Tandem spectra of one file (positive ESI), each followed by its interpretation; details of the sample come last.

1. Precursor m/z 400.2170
medium, 4-15%: [57.034 [C3H5O+] 109.029 [C6H5O2+] 241.071 259.080]
strong, 15-50%: [61.029 [C2H5O2+] 69.034 [C4H5O+] 115.039 [C5H7O3+] 127.039 [C6H7O3+] 133.049 [C5H9O4+] 163.060 [C6H11O5+] 251.148 295.102]
very strong, 50-100%: [73.029 [C3H5O2+] 85.029 [C4H5O2+] 97.029 [C5H5O2+] 145.049 [C6H9O4+]]
Interpretation: Likely formula C16H30O10 ([M+NH4]+, ion C16H34NO10+). Likely class: Fatty Acyls. Estimated probability 1.00. Retention time: 1.2 min.
Possible structures for C16H30O10 [M+NH4]+ (probability): CC(C)CCOC1OC(COC2OCC(O)C(O)C2O)C(O)C(O)C1O, p=0.10 | CCCCCOC1OC(COC2OCC(O)C(O)C2O)C(O)C(O)C1O (in silico), p=0.08 | none of these, p=0.82

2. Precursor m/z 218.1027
medium, 4-15%: [112.076 [C6H10NO+] 116.035 [C4H6NO3+] 130.086 [C6H12NO2+ (C3H4O3 lost)] 154.086 [C8H12NO2+ (CH2O2 + H2O lost)]]
strong, 15-50%: [69.071 [C5H9+] 86.097 [C5H12N+]]
very strong, 50-100%: [104.035 [C3H6NO3+] 172.097 [C8H14NO3+ (CH2O2 lost)]]
Interpretation: Likely formula C9H15NO5 ([M+H]+, ion C9H16NO5+). Likely class: Carboxylic acids and derivatives. Estimated probability 1.00. Retention time: 1.1 min.
Possible structures for C9H15NO5 [M+H]+ (probability): 2-[(2-carboxyacetyl)amino]-3-methylpentanoic acid, CCC(C)C(NC(=O)CC(=O)O)C(=O)O (in silico), p=0.19 | none of these, p=0.81

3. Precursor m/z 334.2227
medium, 4-15%: [83.086 [C6H11+] 97.102 [C7H13+] 125.096 [C8H13O+]]
strong, 15-50%: [334.222 [precursor]]
very strong, 50-100%: [215.128 [C11H19O4+]]
Interpretation: Formula only (level 4): ion C16H32NO6+; adduct uncertain. Retention time: 1.3 min.

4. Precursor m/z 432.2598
medium, 4-15%: [85.066 [C5H9O+] 107.086 [C8H11+] 113.060 [C6H9O2+] 119.086 [C9H11+] 135.117 [C10H15+] 147.044 [C9H7O2+] 147.117 [C11H15+] 161.132 [C12H17+] 163.112 [C11H15O+] 165.128 [C11H17O+] 179.143 [C12H19O+] 189.127 [C13H17O+]]
strong, 15-50%: [95.086 [C7H11+] 123.081 [C8H11O+] 149.096 [C10H13O+] 225.149 [C13H21O3+]]
very strong, 50-100%: [207.138 [C13H19O2+]]
Interpretation: Likely formula C21H34O8 ([M+NH4]+, ion C21H38NO8+). Estimated probability 0.94. Retention time: 1.1 min.

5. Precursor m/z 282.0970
medium, 4-15%: [103.054 [C8H7+] 131.049 [C9H7O+] 157.065 [C11H9O+] 172.075 [C11H10NO+] 182.060 [C12H8NO+] 190.086 [C11H12NO2+ (C2H4O4 lost)] 246.076 [C13H12NO4+ (2 H2O lost)] 264.086 [C13H14NO5+ (H2O lost)]]
strong, 15-50%: [200.070 [C12H10NO2+ (CH6O4 lost)] 218.081 [C12H12NO3+ (CH2O2 + H2O lost)] 236.091 [C12H14NO4+ (CH2O2 lost)]]
very strong, 50-100%: [120.081 [C8H10N+]]
Interpretation: Likely formula C13H15NO6 ([M+H]+, ion C13H16NO6+). Likely class: Carboxylic acids and derivatives. Estimated probability 1.00. Retention time: 1.3 min.
Possible structures for C13H15NO6 [M+H]+ (probability): O=C(O)CC(O)C(=O)NC(Cc1ccccc1)C(=O)O (in silico), p=0.15 | O=C(CC(O)C(=O)O)NC(Cc1ccccc1)C(=O)O (in silico), p=0.07 | none of these, p=0.78

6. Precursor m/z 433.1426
medium, 4-15%: [117.034 [C8H5O+]]
strong, 15-50%: [145.028 [C9H5O2+] 312.123 [C18H18NO4+]]
very strong, 50-100%: [177.054 [C10H9O3+]]
Interpretation: Likely formula C21H24N2O6S ([M+H]+, ion C21H25N2O6S+). Estimated probability 0.97. Retention time: 1.3 min.
Possible structures for C21H24N2O6S [M+H]+ (probability): COc1cc(C=CC(=O)NCC(SCC(N)C(=O)O)c2ccc(O)cc2)ccc1O (in silico), p=0.12 | none of these, p=0.88

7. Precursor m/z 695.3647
medium, 4-15%: [112.112 [C7H14N+]]
strong, 15-50%: [123.044 [C7H7O2+] 165.055 [C9H9O3+] 293.186 [C16H25N2O3+]]
very strong, 50-100%: [222.112 [C12H16NO3+] 695.364 [precursor]]
Interpretation: Ion formula C37H51N4O9+; adduct and structure open. Estimated probability 0.99. Retention time: 1.4 min.

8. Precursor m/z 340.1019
medium, 4-15%: [103.054 [C8H7+] 129.018 [C5H5O4+] 131.049 [C9H7O+] 138.019 [C6H4NO3+] 174.055 [C10H8NO2+] 212.070 214.085 216.065 [C12H10NO3+] 248.091 [C13H14NO4+ (C2H4O4 lost)] 268.060 [C12H12O7+•] 286.070 322.091]
strong, 15-50%: [100.112 156.029 [C6H6NO4+] 184.075 196.075 [C13H10NO+] 230.080 258.076 [C14H12NO4+ (CH6O4 lost)] 276.086 [C11H16O8+•] 294.096]
very strong, 50-100%: [120.081 [C8H10N+] 240.065]
Interpretation: Likely formula C15H17NO8 ([M+H]+, ion C15H18NO8+). Likely class: Carboxylic acids and derivatives. Estimated probability 1.00. Retention time: 1.2 min.
Possible structures for C15H17NO8 [M+H]+ (probability): O=C(O)CC(O)(CC(=O)O)C(=O)NC(Cc1ccccc1)C(=O)O, p=0.18 | O=C(O)CC(O)(CC(=O)NC(Cc1ccccc1)C(=O)O)C(=O)O, p=0.16 | none of these, p=0.66

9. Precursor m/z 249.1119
weak, 0-4%: [128.062 [C10H8+•] 143.086 [C11H11+] 145.065 [C10H9O+] 199.075 [C13H11O2+ (CH6O2 lost)] 203.069 216.078 [C13H12O3+•] 221.117 [C13H17O3+ (CO lost)]]
medium, 4-15%: [129.070 [C10H9+] 131.085 [C10H11+] 141.070 [C11H9+] 144.057 [C10H8O+•] 157.065 [C11H9O+ (C3H8O3 lost)] 161.096 [C11H13O+ (C3H4O3 lost)] 170.073 [C12H10O+•] 171.080 [C12H11O+ (C2H6O3 lost)] 173.060 [C11H9O2+ (C3H8O2 lost)] 189.091 [C12H13O2+ (C2H4O2 lost)] 204.078 [C12H12O3+•] 231.101 [C14H15O3+ (H2O lost)]]
strong, 15-50%: [159.080 [C11H11O+ (C3H6O3 lost)] 187.075 [C12H11O2+ (C2H6O2 lost)]]
very strong, 50-100%: [249.112 [precursor]]
Interpretation: Ion formula C14H17O4+; adduct and structure open. Estimated probability 1.00. Retention time: 1.3 min.

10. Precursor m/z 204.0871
medium, 4-15%: [68.953 74.011 85.029 [C4H5O2+] 96.045 [C5H6NO+] 97.029 [C5H5O2+] 103.905 114.055 [C5H8NO2+ (C3H6O3 lost)] 168.066 [C8H10NO3+ (2 H2O lost)] 186.049]
strong, 15-50%: [204.086 [precursor]]
very strong, 50-100%: [60.045 [C2H6NO+]]
Interpretation: Ion formula C8H14NO5+; adduct and structure open. Estimated probability 0.99. Retention time: 1.1 min.
Possible structures for C8H15NO6 [M+H-H2O]+ (probability): N-Acetyl-glucopyranosylamine, CC(=O)NC1OC(CO)C(O)C(O)C1O, p=0.13 | none of these, p=0.87

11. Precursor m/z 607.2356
weak, 0-4%: [190.060 [C9H11NaO3+•] 322.150 429.150 553.846]
medium, 4-15%: [444.176 [C22H29NaO8+•]]
strong, 15-50%: [189.052 [C9H10NaO3+] 445.183 [C22H30NaO8+]]
very strong, 50-100%: [607.235 [precursor]]
Interpretation: Likely formula C28H40O13 ([M+Na]+, ion C28H40NaO13+). Likely class: Lignan glycosides. Estimated probability 0.97. Retention time: 1.3 min.
Possible structures for C28H40O13 [M+Na]+ (probability): COc1cc(CC(CO)C(CO)Cc2cc(OC)c(OC3OC(CO)C(O)C(O)C3O)c(OC)c2)cc(OC)c1O, p=0.45 | COCC(Cc1cc(OC)c(O)c(OC)c1)C(COC1OC(CO)C(O)C(O)C1O)Cc1cc(O)c(O)c(OC)c1, p=0.04 | COc1cc(CC(CO)C(COC2OC(CO)C(O)C(O)C2O)Cc2cc(OC)c(O)c(OC)c2)cc(OC)c1O, p=0.03 | none of these, p=0.48

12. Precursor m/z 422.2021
medium, 4-15%: [69.034 79.055 [C6H7+] 81.071 85.029 99.044 107.049 109.102 [C8H13+] 111.044 119.086 [C9H11+] 133.101 143.086 147.081 [C10H11O+] 163.111 179.106 [C11H15O2+] 243.123]
strong, 15-50%: [137.096 [C9H13O+] 189.091 [C12H13O2+]]
very strong, 50-100%: [161.096 [C11H13O+] 165.091 [C10H13O2+] 207.102 [C12H15O3+] 225.112 [C12H17O4+]]
Interpretation: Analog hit: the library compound | CC1=C(COC2OC(CO)C(O)C(O)C2O)C(C(CO)C(=O)O)CC1 | [M+NH4]+ | delta +42.0106 | +C2H2O. Likely C18H28O10, observed as [M+NH4]+. Treat the relationship as a lead only. Retention time: 1.4 min.

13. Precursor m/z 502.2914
medium, 4-15%: [72.082 [C4H10N+] 100.076 [C5H10NO+] 222.112 [C12H16NO3+] 250.144 [C14H20NO3+] 384.925 479.476]
strong, 15-50%: [179.071 [C10H11O3+]]
very strong, 50-100%: [137.060 [C8H9O2+] 236.128 [C13H18NO3+] 502.292 [precursor]]
Interpretation: Likely formula C27H39N3O6 ([M+H]+, ion C27H40N3O6+). Likely class: Phenols. Estimated probability 0.98. Retention time: 1.4 min.
Possible structures for C27H39N3O6 [M+H]+ (probability): COc1cc(CCC(=O)NCCCCNCCCNC(=O)CCc2ccc(O)c(OC)c2)ccc1O (in silico), p=0.16 | COc1ccc(CCC(=O)NCCCCNCCCNC(=O)CCc2ccc(OC)c(O)c2)cc1O (in silico), p=0.03 | none of these, p=0.81

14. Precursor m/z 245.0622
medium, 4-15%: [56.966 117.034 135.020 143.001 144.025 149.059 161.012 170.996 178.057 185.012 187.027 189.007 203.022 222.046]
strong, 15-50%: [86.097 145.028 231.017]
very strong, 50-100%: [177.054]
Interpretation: Unassigned. Retention time: 1.2 min.

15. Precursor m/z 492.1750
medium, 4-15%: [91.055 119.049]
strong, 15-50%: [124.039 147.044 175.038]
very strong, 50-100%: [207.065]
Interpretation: No annotation. Retention time: 1.2 min.

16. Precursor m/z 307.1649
medium, 4-15%: [114.092 [C6H12NO+] 117.034 [C8H5O+] 307.163 [precursor]]
strong, 15-50%: [131.118 [C6H15N2O+] 145.028 [C9H5O2+]]
very strong, 50-100%: [177.055 [C10H9O3+ feruloyl acylium]]
Interpretation: N-(4-acetamidobutyl)-3-(4-hydroxy-3-methoxyphenyl)prop-2-enamide, C16H22N2O4, [M+H]+, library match (level 2). SMILES COc1cc(C=CC(=O)NCCCCNC(C)=O)ccc1O. Class: Phenylpropanoids and polyketides / Cinnamic acids and derivatives. Retention time: 1.4 min.

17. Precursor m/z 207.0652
medium, 4-15%: [157.040 174.031 179.070 [C10H11O3+ (CO lost)]]
strong, 15-50%: [91.055 [C7H7+] 192.041 [C10H8O4+•]]
very strong, 50-100%: [119.049 [C8H7O+ (C3H4O3 lost)] 147.044 [C9H7O2+ (C2H4O2 lost)] 175.039 [C10H7O3+ (CH4O lost)] 207.065 [precursor]]
Interpretation: Ion formula C11H11O4+; adduct and structure open. Likely class: Cinnamic acids and derivatives. Estimated probability 1.00. Retention time: 1.4 min.

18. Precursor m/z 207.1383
medium, 4-15%: [85.029 [C4H5O2+] 85.066 [C5H9O+] 91.055 [C7H7+] 93.071 [C7H9+] 105.070 [C8H9+] 107.086 [C8H11+] 113.060 [C6H9O2+ (C7H10 lost)] 123.117 [C9H15+ (C4H4O2 lost)] 147.080 [C10H11O+ (C3H8O lost)] 156.093 161.132 [C12H17+ (CH2O2 lost)] 163.112 [C11H15O+ (C2H4O lost)] 165.127 [C11H17O+ (C2H2O lost)]]
strong, 15-50%: [67.055 [C5H7+] 119.086 [C9H11+ (C4H8O2 lost)] 121.102 [C9H13+ (C4H6O2 lost)] 123.081 [C8H11O+ (C5H8O lost)] 147.117 [C11H15+ (C2H4O2 lost)] 189.127 [C13H17O+ (H2O lost)] 207.138 [precursor]]
very strong, 50-100%: [95.086 [C7H11+] 149.096 [C10H13O+ (C3H6O lost)]]
Interpretation: Ion formula C13H19O2+; adduct and structure open. Estimated probability 1.00. Retention time: 1.1 min.

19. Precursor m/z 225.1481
medium, 4-15%: [67.055 [C5H7+] 81.070 [C6H9+] 85.065 [C5H9O+] 93.070 [C7H9+] 105.070 [C8H9+] 107.086 [C8H11+] 109.101 [C8H13+] 113.060 [C6H9O2+] 119.086 [C9H11+] 121.101 [C9H13+] 125.060 [C7H9O2+] 135.117 [C10H15+ (C3H6O3 lost)] 147.116 [C11H15+ (C2H6O3 lost)] 161.132 [C12H17+ (CH2O2 + H2O lost)] 165.127 189.127]
strong, 15-50%: [123.081 [C8H11O+] 149.096 [C10H13O+ (C3H8O2 lost)] 207.137]
very strong, 50-100%: [85.029 [C4H5O2+] 95.086 [C7H11+] 123.117 [C9H15+]]
Interpretation: Ion formula C13H21O3+; adduct and structure open. Estimated probability 1.00. Retention time: 1.2 min.

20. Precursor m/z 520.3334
medium, 4-15%: [77.948 77.953 87.045 [C4H7O2+] 175.076 221.140 [C10H21O5+] 407.192 507.123 520.333 [precursor]]
strong, 15-50%: [133.086 [C6H13O3+] 177.112 [C8H17O4+] 503.307 [C22H47O12+ (NH3 lost)]]
very strong, 50-100%: [89.060 [C4H9O2+]]
Interpretation: [M+NH4]+ of C22H46O12. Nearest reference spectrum undecaethylene glycol, OCCOCCOCCOCCOCCOCCOCCOCCOCCOCCOCCO; the fit is partial, so an isomer is as likely. Belongs to Organooxygen compounds. Retention time: 1.4 min.

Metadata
Source: Solanum tuberosum
Acquired on: Orbitrap
Run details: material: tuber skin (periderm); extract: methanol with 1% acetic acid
